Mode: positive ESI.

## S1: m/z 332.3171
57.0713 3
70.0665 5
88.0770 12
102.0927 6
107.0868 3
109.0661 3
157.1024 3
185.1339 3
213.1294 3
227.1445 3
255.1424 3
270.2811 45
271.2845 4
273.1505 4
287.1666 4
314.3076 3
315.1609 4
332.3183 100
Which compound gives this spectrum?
Ion formula C19H42NO3+; adduct and structure open. Confidence 0.93. tR 8.6 min.
Peaks:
m/z 57.0713 C4H9+
m/z 70.0665 C4H8N+
m/z 88.0770 C4H10NO+
m/z 102.0927 C5H12NO+
m/z 107.0868 C8H11+
m/z 109.0661 C7H9O+
m/z 270.2811 C17H36NO+ (loss of C2H6O2)
m/z 314.3076 C19H40NO2+ (loss of H2O)
m/z 332.3183 C19H42NO3+ (precursor)

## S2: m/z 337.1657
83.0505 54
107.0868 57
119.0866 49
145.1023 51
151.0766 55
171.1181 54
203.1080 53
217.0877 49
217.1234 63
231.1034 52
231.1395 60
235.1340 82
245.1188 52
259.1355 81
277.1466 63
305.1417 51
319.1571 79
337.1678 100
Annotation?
Ion formula C18H25O6+; adduct and structure open. Confidence 1.00. tR 8.4 min.
Peaks:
m/z 83.0505 C5H7O+
m/z 107.0868 C8H11+
m/z 119.0866 C9H11+
m/z 151.0766 C9H11O2+
m/z 171.1181 C13H15+
m/z 203.1080 C13H15O2+
m/z 217.0877 C13H13O3+
m/z 217.1234 C14H17O2+
m/z 231.1034 C14H15O3+
m/z 231.1395 C15H19O2+
m/z 235.1340 C14H19O3+
m/z 245.1188 C15H17O3+ (loss of C3H8O3)
m/z 259.1355 C16H19O3+ (loss of C2H6O3)
m/z 277.1466 C16H21O4+ (loss of C2H4O2)
m/z 305.1417 C17H21O5+ (loss of CH4O)
m/z 319.1571 C18H23O5+ (loss of H2O)
m/z 337.1678 C18H25O6+ (precursor)

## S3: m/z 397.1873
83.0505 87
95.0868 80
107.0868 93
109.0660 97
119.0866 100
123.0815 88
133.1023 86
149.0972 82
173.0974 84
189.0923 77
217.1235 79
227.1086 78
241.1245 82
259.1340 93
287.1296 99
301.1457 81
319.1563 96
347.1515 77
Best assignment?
Ion C20H29O8+, likely [M+H]+ of C20H28O8; structure open. Confidence 0.89. tR 8.5 min.
Peaks:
m/z 83.0505 C5H7O+
m/z 95.0868 C7H11+
m/z 107.0868 C8H11+
m/z 109.0660 C7H9O+
m/z 119.0866 C9H11+
m/z 149.0972 C10H13O+
m/z 173.0974 C12H13O+
m/z 189.0923 C12H13O2+
m/z 217.1235 C14H17O2+
m/z 259.1340 C16H19O3+
m/z 287.1296 C17H19O4+
m/z 301.1457 C18H21O4+ (loss of C2H8O4)
m/z 319.1563 C18H23O5+ (loss of C2H6O3)
m/z 347.1515 C19H23O6+ (loss of CH6O2)

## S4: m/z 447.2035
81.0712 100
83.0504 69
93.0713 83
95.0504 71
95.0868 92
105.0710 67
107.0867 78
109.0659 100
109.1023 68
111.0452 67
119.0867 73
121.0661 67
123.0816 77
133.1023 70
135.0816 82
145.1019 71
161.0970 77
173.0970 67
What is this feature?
Ion formula C24H31O8+; adduct and structure open. Confidence 1.00. tR 8.7 min.
Peaks:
m/z 81.0712 C6H9+
m/z 83.0504 C5H7O+
m/z 93.0713 C7H9+
m/z 95.0504 C6H7O+
m/z 95.0868 C7H11+
m/z 105.0710 C8H9+
m/z 107.0867 C8H11+
m/z 109.0659 C7H9O+
m/z 109.1023 C8H13+
m/z 111.0452 C6H7O2+
m/z 119.0867 C9H11+
m/z 121.0661 C8H9O+
m/z 161.0970 C11H13O+
m/z 173.0970 C12H13O+

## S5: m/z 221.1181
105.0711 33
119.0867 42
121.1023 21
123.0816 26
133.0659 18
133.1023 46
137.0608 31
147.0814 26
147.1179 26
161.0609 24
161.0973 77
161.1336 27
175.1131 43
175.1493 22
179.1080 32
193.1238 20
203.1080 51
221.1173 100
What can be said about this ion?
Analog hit: Dihydroartemisinin | CC1CCC2C(C)C(O)OC3OC4(C)CCC1C32OO4 | [M+H-2H2O]+ | delta -28.0313 | -C2H4. 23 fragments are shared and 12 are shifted. That gives C13H17O3+. Treat the relationship as a lead only. tR 8.6 min.
Peaks:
m/z 105.0711 C8H9+
m/z 119.0867 C9H11+
m/z 133.0659 C9H9O+ (loss of C4H8O2)
m/z 137.0608 C8H9O2+ (loss of C5H8O)
m/z 147.0814 C10H11O+ (loss of C3H6O2)
m/z 147.1179 C11H15+ (loss of C2H2O3)
m/z 161.0973 C11H13O+ (loss of C2H4O2)
m/z 175.1131 C12H15O+ (loss of CH2O2)
m/z 179.1080 C11H15O2+ (loss of C2H2O)
m/z 193.1238 C12H17O2+ (loss of CO)
m/z 203.1080 C13H15O2+ (loss of H2O)
m/z 221.1173 C13H17O3+ (precursor)

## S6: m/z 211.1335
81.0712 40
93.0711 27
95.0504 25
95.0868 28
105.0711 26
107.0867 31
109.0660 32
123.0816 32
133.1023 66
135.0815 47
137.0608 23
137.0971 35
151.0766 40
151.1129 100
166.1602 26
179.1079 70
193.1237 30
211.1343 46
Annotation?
Ion formula C12H19O3+; adduct and structure open. Confidence 1.00. tR 8.7 min.
Peaks:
m/z 81.0712 C6H9+
m/z 93.0711 C7H9+
m/z 95.0504 C6H7O+
m/z 95.0868 C7H11+
m/z 105.0711 C8H9+
m/z 107.0867 C8H11+
m/z 109.0660 C7H9O+
m/z 137.0608 C8H9O2+ (loss of C4H10O)
m/z 137.0971 C9H13O+ (loss of C3H6O2)
m/z 151.0766 C9H11O2+ (loss of C3H8O)
m/z 151.1129 C10H15O+ (loss of C2H4O2)
m/z 179.1079 C11H15O2+ (loss of CH4O)
m/z 193.1237 C12H17O2+ (loss of H2O)
m/z 211.1343 C12H19O3+ (precursor)

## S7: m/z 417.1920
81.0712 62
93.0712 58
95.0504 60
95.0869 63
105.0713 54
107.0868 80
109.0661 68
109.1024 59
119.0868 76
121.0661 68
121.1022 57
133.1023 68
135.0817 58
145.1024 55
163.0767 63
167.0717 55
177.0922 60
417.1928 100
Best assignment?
Ion formula C23H29O7+; adduct and structure open. Confidence 1.00. tR 8.5 min.
Peaks:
m/z 81.0712 C6H9+
m/z 93.0712 C7H9+
m/z 95.0504 C6H7O+
m/z 95.0869 C7H11+
m/z 105.0713 C8H9+
m/z 107.0868 C8H11+
m/z 109.0661 C7H9O+
m/z 109.1024 C8H13+
m/z 119.0868 C9H11+
m/z 121.0661 C8H9O+
m/z 163.0767 C10H11O2+
m/z 167.0717 C9H11O3+
m/z 177.0922 C11H13O2+
m/z 417.1928 C23H29O7+ (precursor)

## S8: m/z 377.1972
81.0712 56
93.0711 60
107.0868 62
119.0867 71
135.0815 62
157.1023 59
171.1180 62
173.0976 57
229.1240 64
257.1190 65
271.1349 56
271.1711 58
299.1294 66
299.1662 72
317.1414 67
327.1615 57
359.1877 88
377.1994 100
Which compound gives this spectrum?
Ion formula C21H29O6+; adduct and structure open. Confidence 1.00. tR 8.6 min.
Peaks:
m/z 81.0712 C6H9+
m/z 93.0711 C7H9+
m/z 107.0868 C8H11+
m/z 119.0867 C9H11+
m/z 157.1023 C12H13+
m/z 171.1180 C13H15+
m/z 173.0976 C12H13O+
m/z 229.1240 C15H17O2+
m/z 257.1190 C16H17O3+
m/z 271.1349 C17H19O3+
m/z 271.1711 C18H23O2+
m/z 299.1294 C18H19O4+ (loss of C3H10O2)
m/z 299.1662 C19H23O3+ (loss of C2H6O3)
m/z 317.1414 C18H21O5+ (loss of C3H8O)
m/z 327.1615 C20H23O4+ (loss of CH6O2)
m/z 359.1877 C21H27O5+ (loss of H2O)
m/z 377.1994 C21H29O6+ (precursor)

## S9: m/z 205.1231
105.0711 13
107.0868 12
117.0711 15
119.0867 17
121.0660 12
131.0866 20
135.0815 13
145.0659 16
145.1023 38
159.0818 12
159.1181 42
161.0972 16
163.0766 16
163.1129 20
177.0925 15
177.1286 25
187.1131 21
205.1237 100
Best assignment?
Ion formula C13H17O2+; adduct and structure open. Confidence 1.00. tR 8.4 min.
Peaks:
m/z 105.0711 C8H9+
m/z 107.0868 C8H11+ (loss of C5H6O2)
m/z 117.0711 C9H9+ (loss of C4H8O2)
m/z 119.0867 C9H11+ (loss of C4H6O2)
m/z 121.0660 C8H9O+ (loss of C5H8O)
m/z 131.0866 C10H11+ (loss of C3H6O2)
m/z 145.0659 C10H9O+ (loss of C3H8O)
m/z 159.0818 C11H11O+ (loss of C2H6O)
m/z 159.1181 C12H15+ (loss of CH2O2)
m/z 161.0972 C11H13O+ (loss of C2H4O)
m/z 163.0766 C10H11O2+ (loss of C3H6)
m/z 163.1129 C11H15O+ (loss of C2H2O)
m/z 177.0925 C11H13O2+ (loss of C2H4)
m/z 177.1286 C12H17O+ (loss of CO)
m/z 187.1131 C13H15O+ (loss of H2O)
m/z 205.1237 C13H17O2+ (precursor)

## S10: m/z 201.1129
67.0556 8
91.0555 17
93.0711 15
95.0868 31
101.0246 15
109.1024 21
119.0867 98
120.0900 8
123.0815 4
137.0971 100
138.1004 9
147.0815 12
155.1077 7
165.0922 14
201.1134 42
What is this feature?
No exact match. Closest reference: Azelaic acid, O=C(O)CCCCCCCC(=O)O ([M+H]+ 189.1121), shifted by +12.0000 (+C). (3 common, 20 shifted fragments) Likely C10H16O4, observed as [M+H]+. The scaffold is a hypothesis. tR 8.7 min.
Peaks:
m/z 67.0556 C5H7+
m/z 91.0555 C7H7+
m/z 93.0711 C7H9+
m/z 95.0868 C7H11+
m/z 109.1024 C8H13+ (loss of C2H4O4)
m/z 119.0867 C9H11+ (loss of CH6O4)
m/z 137.0971 C9H13O+ (loss of CH2O2 + H2O)
m/z 147.0815 C10H11O+ (loss of 3 H2O)
m/z 155.1077 C9H15O2+ (loss of CH2O2)
m/z 165.0922 C10H13O2+ (loss of 2 H2O)
m/z 201.1134 C10H17O4+ (precursor)

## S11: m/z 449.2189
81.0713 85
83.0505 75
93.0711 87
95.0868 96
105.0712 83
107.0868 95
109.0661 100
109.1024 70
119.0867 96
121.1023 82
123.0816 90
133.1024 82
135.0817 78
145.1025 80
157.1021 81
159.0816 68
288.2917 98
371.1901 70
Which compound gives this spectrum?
Ion C24H33O8+, likely [M+H]+ of C24H32O8; structure open. Confidence 0.92. tR 8.6 min.
Peaks:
m/z 81.0713 C6H9+
m/z 83.0505 C5H7O+
m/z 93.0711 C7H9+
m/z 95.0868 C7H11+
m/z 105.0712 C8H9+
m/z 107.0868 C8H11+
m/z 109.0661 C7H9O+
m/z 109.1024 C8H13+
m/z 119.0867 C9H11+
m/z 157.1021 C12H13+
m/z 159.0816 C11H11O+
m/z 371.1901 C22H27O5+ (loss of C2H6O3)

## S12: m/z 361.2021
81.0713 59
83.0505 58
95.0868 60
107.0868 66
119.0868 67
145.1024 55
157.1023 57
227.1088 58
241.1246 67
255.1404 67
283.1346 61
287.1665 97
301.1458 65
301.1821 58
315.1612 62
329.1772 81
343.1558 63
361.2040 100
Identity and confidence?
Ion formula C21H29O5+; adduct and structure open. Confidence 0.99. tR 8.8 min.
Peaks:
m/z 81.0713 C6H9+
m/z 83.0505 C5H7O+
m/z 95.0868 C7H11+
m/z 107.0868 C8H11+
m/z 119.0868 C9H11+
m/z 157.1023 C12H13+
m/z 227.1088 C15H15O2+
m/z 241.1246 C16H17O2+
m/z 255.1404 C17H19O2+
m/z 283.1346 C18H19O3+ (loss of C3H10O2)
m/z 287.1665 C18H23O3+ (loss of C3H6O2)
m/z 301.1458 C18H21O4+ (loss of C3H8O)
m/z 301.1821 C19H25O3+ (loss of C2H4O2)
m/z 315.1612 C19H23O4+ (loss of C2H6O)
m/z 329.1772 C20H25O4+ (loss of CH4O)
m/z 361.2040 C21H29O5+ (precursor)

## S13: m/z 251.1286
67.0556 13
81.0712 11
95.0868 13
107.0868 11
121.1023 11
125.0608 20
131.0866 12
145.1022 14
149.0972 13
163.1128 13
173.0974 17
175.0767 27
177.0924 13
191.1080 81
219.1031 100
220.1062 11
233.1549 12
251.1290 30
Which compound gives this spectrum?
Ion formula C14H19O4+; adduct and structure open. Confidence 1.00. tR 8.8 min.
Peaks:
m/z 67.0556 C5H7+
m/z 81.0712 C6H9+
m/z 95.0868 C7H11+
m/z 107.0868 C8H11+
m/z 125.0608 C7H9O2+
m/z 131.0866 C10H11+
m/z 149.0972 C10H13O+
m/z 163.1128 C11H15O+ (loss of C3H4O3)
m/z 173.0974 C12H13O+ (loss of C2H6O3)
m/z 175.0767 C11H11O2+ (loss of C3H8O2)
m/z 177.0924 C11H13O2+ (loss of C3H6O2)
m/z 191.1080 C12H15O2+ (loss of C2H4O2)
m/z 219.1031 C13H15O3+ (loss of CH4O)
m/z 251.1290 C14H19O4+ (precursor)

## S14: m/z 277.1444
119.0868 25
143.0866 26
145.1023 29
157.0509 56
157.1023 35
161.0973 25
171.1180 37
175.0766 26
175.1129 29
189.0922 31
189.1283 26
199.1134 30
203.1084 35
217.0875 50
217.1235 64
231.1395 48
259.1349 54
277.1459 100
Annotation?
Ion formula C16H21O4+; adduct and structure open. Confidence 1.00. tR 8.5 min.
Peaks:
m/z 119.0868 C9H11+
m/z 143.0866 C11H11+
m/z 157.0509 C7H9O4+
m/z 157.1023 C12H13+
m/z 161.0973 C11H13O+
m/z 171.1180 C13H15+
m/z 175.0766 C11H11O2+
m/z 175.1129 C12H15O+
m/z 189.0922 C12H13O2+ (loss of C4H8O2)
m/z 189.1283 C13H17O+ (loss of C3H4O3)
m/z 199.1134 C14H15O+ (loss of C2H6O3)
m/z 203.1084 C13H15O2+ (loss of C3H6O2)
m/z 217.0875 C13H13O3+ (loss of C3H8O)
m/z 217.1235 C14H17O2+ (loss of C2H4O2)
m/z 231.1395 C15H19O2+ (loss of CH2O2)
m/z 259.1349 C16H19O3+ (loss of H2O)
m/z 277.1459 C16H21O4+ (precursor)

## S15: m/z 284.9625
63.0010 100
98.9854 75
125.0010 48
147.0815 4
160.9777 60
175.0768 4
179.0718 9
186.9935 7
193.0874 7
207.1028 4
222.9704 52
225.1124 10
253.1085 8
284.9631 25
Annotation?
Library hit: Tris(2-chloroethyl) phosphate; C6H12Cl3O4P; [M+H]+; O=P(OCCCl)(OCCCl)OCCCl. Belongs to Organic acids and derivatives / Organic phosphoric acids and derivatives. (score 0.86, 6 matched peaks). tR 8.6 min.
Peaks:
m/z 63.0010 C2H4Cl+
m/z 284.9631 C6H13Cl3O4P+ (precursor)

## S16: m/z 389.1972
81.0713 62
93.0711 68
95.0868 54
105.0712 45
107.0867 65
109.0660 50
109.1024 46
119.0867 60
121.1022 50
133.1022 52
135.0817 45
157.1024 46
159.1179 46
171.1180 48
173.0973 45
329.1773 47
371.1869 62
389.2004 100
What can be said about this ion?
Ion formula C22H29O6+; adduct and structure open. Confidence 0.98. tR 8.8 min.
Peaks:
m/z 81.0713 C6H9+
m/z 93.0711 C7H9+
m/z 95.0868 C7H11+
m/z 105.0712 C8H9+
m/z 107.0867 C8H11+
m/z 109.0660 C7H9O+
m/z 109.1024 C8H13+
m/z 119.0867 C9H11+
m/z 157.1024 C12H13+
m/z 159.1179 C12H15+
m/z 171.1180 C13H15+
m/z 173.0973 C12H13O+
m/z 329.1773 C20H25O4+ (loss of C2H4O2)
m/z 371.1869 C22H27O5+ (loss of H2O)
m/z 389.2004 C22H29O6+ (precursor)

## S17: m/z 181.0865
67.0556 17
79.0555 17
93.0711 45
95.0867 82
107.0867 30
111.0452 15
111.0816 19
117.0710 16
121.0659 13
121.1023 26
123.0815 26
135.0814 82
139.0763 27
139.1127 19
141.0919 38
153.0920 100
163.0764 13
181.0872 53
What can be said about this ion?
Ion formula C10H13O3+; adduct and structure open. Confidence 1.00. tR 8.7 min.
Peaks:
m/z 67.0556 C5H7+
m/z 79.0555 C6H7+
m/z 93.0711 C7H9+ (loss of C3H4O3)
m/z 95.0867 C7H11+ (loss of C3H2O3)
m/z 107.0867 C8H11+ (loss of C2H2O3)
m/z 111.0452 C6H7O2+ (loss of C4H6O)
m/z 111.0816 C7H11O+ (loss of C3H2O2)
m/z 117.0710 C9H9+ (loss of CH2O2 + H2O)
m/z 121.0659 C8H9O+ (loss of C2H4O2)
m/z 139.0763 C8H11O2+ (loss of C2H2O)
m/z 153.0920 C9H13O2+ (loss of CO)
m/z 163.0764 C10H11O2+ (loss of H2O)
m/z 181.0872 C10H13O3+ (precursor)

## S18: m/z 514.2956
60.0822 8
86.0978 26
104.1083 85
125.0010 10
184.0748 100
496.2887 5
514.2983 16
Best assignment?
Level 3: LPC 18:5 | C26H44NO7P | [M+H]+. tR 8.7 min.
Peaks:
m/z 60.0822 C3H10N+
m/z 86.0978 C5H12N+
m/z 104.1083 C5H14NO+
m/z 125.0010 C2H6O4P+
m/z 184.0748 C5H15NO4P+
m/z 496.2887 C26H43NO6P+ (loss of H2O)
m/z 514.2983 C26H45NO7P+ (precursor)

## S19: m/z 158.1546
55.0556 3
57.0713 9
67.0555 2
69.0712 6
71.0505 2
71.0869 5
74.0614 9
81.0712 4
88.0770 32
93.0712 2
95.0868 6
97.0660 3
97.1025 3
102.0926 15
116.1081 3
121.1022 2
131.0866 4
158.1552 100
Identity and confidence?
Ion formula C9H20NO+; adduct and structure open. Confidence 1.00. tR 8.5 min.
Peaks:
m/z 55.0556 C4H7+
m/z 57.0713 C4H9+
m/z 67.0555 C5H7+ (loss of C4H13NO)
m/z 69.0712 C5H9+ (loss of C4H11NO)
m/z 71.0505 C4H7O+ (loss of C5H13N)
m/z 71.0869 C5H11+ (loss of C4H9NO)
m/z 74.0614 C3H8NO+ (loss of C6H12)
m/z 81.0712 C6H9+ (loss of C3H11NO)
m/z 88.0770 C4H10NO+ (loss of C5H10)
m/z 95.0868 C7H11+ (loss of C2H9NO)
m/z 97.1025 C7H13+ (loss of C2H7NO)
m/z 102.0926 C5H12NO+ (loss of C4H8)
m/z 116.1081 C6H14NO+ (loss of C3H6)
m/z 158.1552 C9H20NO+ (precursor)

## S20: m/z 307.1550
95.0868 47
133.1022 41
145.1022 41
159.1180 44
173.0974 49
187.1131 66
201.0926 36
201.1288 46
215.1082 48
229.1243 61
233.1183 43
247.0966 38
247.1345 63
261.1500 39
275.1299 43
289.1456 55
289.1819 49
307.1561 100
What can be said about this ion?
Ion formula C17H23O5+; adduct and structure open. Confidence 1.00. tR 8.7 min.
Peaks:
m/z 95.0868 C7H11+
m/z 159.1180 C12H15+
m/z 173.0974 C12H13O+
m/z 187.1131 C13H15O+
m/z 201.0926 C13H13O2+
m/z 201.1288 C14H17O+
m/z 215.1082 C14H15O2+ (loss of C3H8O3)
m/z 229.1243 C15H17O2+ (loss of C2H6O3)
m/z 233.1183 C14H17O3+ (loss of C3H6O2)
m/z 247.1345 C15H19O3+ (loss of C2H4O2)
m/z 261.1500 C16H21O3+ (loss of CH2O2)
m/z 275.1299 C16H19O4+ (loss of CH4O)
m/z 289.1456 C17H21O4+ (loss of H2O)
m/z 307.1561 C17H23O5+ (precursor)

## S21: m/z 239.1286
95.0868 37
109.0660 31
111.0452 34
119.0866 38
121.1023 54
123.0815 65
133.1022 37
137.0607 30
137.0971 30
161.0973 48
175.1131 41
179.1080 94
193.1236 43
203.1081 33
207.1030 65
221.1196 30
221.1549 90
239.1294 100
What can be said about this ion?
Ion formula C13H19O4+; adduct and structure open. Confidence 1.00. tR 8.7 min.
Peaks:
m/z 95.0868 C7H11+
m/z 109.0660 C7H9O+
m/z 111.0452 C6H7O2+
m/z 119.0866 C9H11+
m/z 137.0607 C8H9O2+
m/z 137.0971 C9H13O+
m/z 161.0973 C11H13O+ (loss of C2H6O3)
m/z 175.1131 C12H15O+ (loss of CH2O2 + H2O)
m/z 179.1080 C11H15O2+ (loss of C2H4O2)
m/z 193.1236 C12H17O2+ (loss of CH2O2)
m/z 203.1081 C13H15O2+ (loss of 2 H2O)
m/z 207.1030 C12H15O3+ (loss of CH4O)
m/z 221.1196 C13H17O3+ (loss of H2O)
m/z 239.1294 C13H19O4+ (precursor)

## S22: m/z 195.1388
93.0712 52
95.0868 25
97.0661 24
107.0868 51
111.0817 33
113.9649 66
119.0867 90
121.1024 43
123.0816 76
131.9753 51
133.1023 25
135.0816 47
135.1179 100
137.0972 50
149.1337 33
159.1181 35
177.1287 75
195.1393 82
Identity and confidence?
Ion formula C12H19O2+; adduct and structure open. Confidence 1.00. tR 8.8 min.
Peaks:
m/z 93.0712 C7H9+
m/z 95.0868 C7H11+
m/z 97.0661 C6H9O+ (loss of C6H10O)
m/z 107.0868 C8H11+ (loss of C4H8O2)
m/z 111.0817 C7H11O+ (loss of C5H8O)
m/z 119.0867 C9H11+ (loss of C3H8O2)
m/z 135.1179 C10H15+ (loss of C2H4O2)
m/z 137.0972 C9H13O+ (loss of C3H6O)
m/z 149.1337 C11H17+ (loss of CH2O2)
m/z 159.1181 C12H15+ (loss of 2 H2O)
m/z 177.1287 C12H17O+ (loss of H2O)
m/z 195.1393 C12H19O2+ (precursor)

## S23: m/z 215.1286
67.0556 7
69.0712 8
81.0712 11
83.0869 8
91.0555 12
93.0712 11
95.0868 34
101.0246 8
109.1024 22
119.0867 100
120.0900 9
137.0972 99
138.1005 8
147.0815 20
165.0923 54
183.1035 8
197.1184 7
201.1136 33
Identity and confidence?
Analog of 10-Methoxy-10-oxodecanoic acid (COC(=O)CCCCCCCCC(=O)O); mass difference -2.0157, -H2. 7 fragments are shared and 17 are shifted. Likely C11H18O4, observed as [M+H]+. Suggests two fewer hydrogens (one more ring or double bond). Treat the relationship as a lead only. tR 8.8 min.
Peaks:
m/z 67.0556 C5H7+
m/z 69.0712 C5H9+
m/z 81.0712 C6H9+
m/z 83.0869 C6H11+
m/z 91.0555 C7H7+
m/z 93.0712 C7H9+
m/z 95.0868 C7H11+
m/z 109.1024 C8H13+
m/z 119.0867 C9H11+ (loss of C2H8O4)
m/z 137.0972 C9H13O+ (loss of C2H6O3)
m/z 147.0815 C10H11O+ (loss of CH8O3)
m/z 165.0923 C10H13O2+ (loss of CH6O2)
m/z 183.1035 C10H15O3+ (loss of CH4O)
m/z 201.1136 C10H17O4+ (loss of CH2)

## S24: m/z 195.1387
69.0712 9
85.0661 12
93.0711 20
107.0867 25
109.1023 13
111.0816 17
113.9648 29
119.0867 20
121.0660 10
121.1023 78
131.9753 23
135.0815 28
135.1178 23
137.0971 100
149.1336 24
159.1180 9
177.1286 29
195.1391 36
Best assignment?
Ion formula C12H19O2+; adduct and structure open. Confidence 1.00. tR 8.4 min.
Peaks:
m/z 69.0712 C5H9+
m/z 85.0661 C5H9O+
m/z 93.0711 C7H9+
m/z 107.0867 C8H11+ (loss of C4H8O2)
m/z 109.1023 C8H13+ (loss of C4H6O2)
m/z 111.0816 C7H11O+ (loss of C5H8O)
m/z 119.0867 C9H11+ (loss of C3H8O2)
m/z 121.0660 C8H9O+ (loss of C4H10O)
m/z 135.1178 C10H15+ (loss of C2H4O2)
m/z 137.0971 C9H13O+ (loss of C3H6O)
m/z 149.1336 C11H17+ (loss of CH2O2)
m/z 159.1180 C12H15+ (loss of 2 H2O)
m/z 177.1286 C12H17O+ (loss of H2O)
m/z 195.1391 C12H19O2+ (precursor)

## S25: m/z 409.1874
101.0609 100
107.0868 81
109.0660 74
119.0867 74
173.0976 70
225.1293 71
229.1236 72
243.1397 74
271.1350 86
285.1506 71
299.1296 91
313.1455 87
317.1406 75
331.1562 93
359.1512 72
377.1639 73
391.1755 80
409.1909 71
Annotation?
Ion C21H29O8+, likely [M+H]+ of C21H28O8; structure open. Confidence 0.96. tR 8.6 min.
Peaks:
m/z 101.0609 C5H9O2+
m/z 107.0868 C8H11+
m/z 109.0660 C7H9O+
m/z 119.0867 C9H11+
m/z 173.0976 C12H13O+
m/z 225.1293 C16H17O+
m/z 229.1236 C15H17O2+
m/z 243.1397 C16H19O2+
m/z 271.1350 C17H19O3+
m/z 285.1506 C18H21O3+
m/z 299.1296 C18H19O4+
m/z 313.1455 C19H21O4+ (loss of C2H8O4)
m/z 317.1406 C18H21O5+ (loss of C3H8O3)
m/z 331.1562 C19H23O5+ (loss of C2H6O3)
m/z 359.1512 C20H23O6+ (loss of CH6O2)
m/z 377.1639 C20H25O7+ (loss of CH4O)
m/z 409.1909 C21H29O8+ (precursor)

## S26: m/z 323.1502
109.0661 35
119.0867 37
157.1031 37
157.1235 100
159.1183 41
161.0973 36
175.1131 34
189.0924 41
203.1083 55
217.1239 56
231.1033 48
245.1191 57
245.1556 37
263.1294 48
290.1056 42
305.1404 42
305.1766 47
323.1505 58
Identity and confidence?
Ion C17H23O6+, likely [M+H]+ of C17H22O6; structure open. Confidence 0.90. tR 8.5 min.
Peaks:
m/z 109.0661 C7H9O+
m/z 119.0867 C9H11+
m/z 157.1031 C12H13+
m/z 157.1235 C9H17O2+
m/z 159.1183 C12H15+
m/z 161.0973 C11H13O+
m/z 175.1131 C12H15O+
m/z 189.0924 C12H13O2+
m/z 203.1083 C13H15O2+
m/z 217.1239 C14H17O2+
m/z 231.1033 C14H15O3+ (loss of C3H8O3)
m/z 245.1191 C15H17O3+ (loss of C2H6O3)
m/z 245.1556 C16H21O2+ (loss of CH2O4)
m/z 263.1294 C15H19O4+ (loss of C2H4O2)
m/z 305.1404 C17H21O5+ (loss of H2O)
m/z 323.1505 C17H23O6+ (precursor)

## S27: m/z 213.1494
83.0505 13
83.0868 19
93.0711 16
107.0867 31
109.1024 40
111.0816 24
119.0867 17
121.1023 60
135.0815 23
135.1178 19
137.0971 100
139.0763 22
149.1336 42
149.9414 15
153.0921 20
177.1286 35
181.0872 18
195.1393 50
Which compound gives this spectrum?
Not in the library, but it fragments like 5-Dodecanolide (CCCCCCCC1CCCC(=O)O1) offset by +13.9793 = +O -H2. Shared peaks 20, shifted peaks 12. Formula C12H20O3, [M+H]+. The scaffold is a hypothesis. tR 8.5 min.
Peaks:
m/z 83.0505 C5H7O+
m/z 83.0868 C6H11+
m/z 93.0711 C7H9+
m/z 107.0867 C8H11+
m/z 109.1024 C8H13+
m/z 111.0816 C7H11O+
m/z 135.1178 C10H15+ (loss of C2H6O3)
m/z 137.0971 C9H13O+ (loss of C3H8O2)
m/z 139.0763 C8H11O2+ (loss of C4H10O)
m/z 153.0921 C9H13O2+ (loss of C3H8O)
m/z 177.1286 C12H17O+ (loss of 2 H2O)
m/z 195.1393 C12H19O2+ (loss of H2O)

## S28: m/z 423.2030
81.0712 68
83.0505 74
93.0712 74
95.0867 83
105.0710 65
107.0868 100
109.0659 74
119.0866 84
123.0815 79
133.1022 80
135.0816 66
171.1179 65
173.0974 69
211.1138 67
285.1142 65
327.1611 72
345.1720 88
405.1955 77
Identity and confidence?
Ion C22H31O8+, likely [M+H]+ of C22H30O8; structure open. Confidence 0.86. tR 8.5 min.
Peaks:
m/z 81.0712 C6H9+
m/z 83.0505 C5H7O+
m/z 93.0712 C7H9+
m/z 95.0867 C7H11+
m/z 105.0710 C8H9+
m/z 107.0868 C8H11+
m/z 109.0659 C7H9O+
m/z 119.0866 C9H11+
m/z 171.1179 C13H15+
m/z 173.0974 C12H13O+
m/z 211.1138 C15H15O+
m/z 327.1611 C20H23O4+ (loss of C2H8O4)
m/z 345.1720 C20H25O5+ (loss of C2H6O3)
m/z 405.1955 C22H29O7+ (loss of H2O)

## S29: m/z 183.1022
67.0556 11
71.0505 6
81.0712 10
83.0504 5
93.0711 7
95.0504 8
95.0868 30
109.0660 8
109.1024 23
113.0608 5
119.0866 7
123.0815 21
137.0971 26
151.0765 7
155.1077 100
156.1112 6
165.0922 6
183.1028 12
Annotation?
Ion formula C10H15O3+; adduct and structure open. Confidence 1.00. tR 8.5 min.
Peaks:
m/z 67.0556 C5H7+
m/z 71.0505 C4H7O+
m/z 81.0712 C6H9+
m/z 83.0504 C5H7O+
m/z 93.0711 C7H9+ (loss of C3H6O3)
m/z 95.0504 C6H7O+ (loss of C4H8O2)
m/z 95.0868 C7H11+ (loss of C3H4O3)
m/z 109.0660 C7H9O+ (loss of C3H6O2)
m/z 109.1024 C8H13+ (loss of C2H2O3)
m/z 113.0608 C6H9O2+ (loss of C4H6O)
m/z 119.0866 C9H11+ (loss of CH2O2 + H2O)
m/z 137.0971 C9H13O+ (loss of CH2O2)
m/z 151.0765 C9H11O2+ (loss of CH4O)
m/z 155.1077 C9H15O2+ (loss of CO)
m/z 165.0922 C10H13O2+ (loss of H2O)
m/z 183.1028 C10H15O3+ (precursor)

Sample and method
Listed for the study as a whole: Synechococcus, environmental samples
Mass spectrometer: Q Exactive
Run details: material: marine DOM; method: Pos mode, MS2
Dataset: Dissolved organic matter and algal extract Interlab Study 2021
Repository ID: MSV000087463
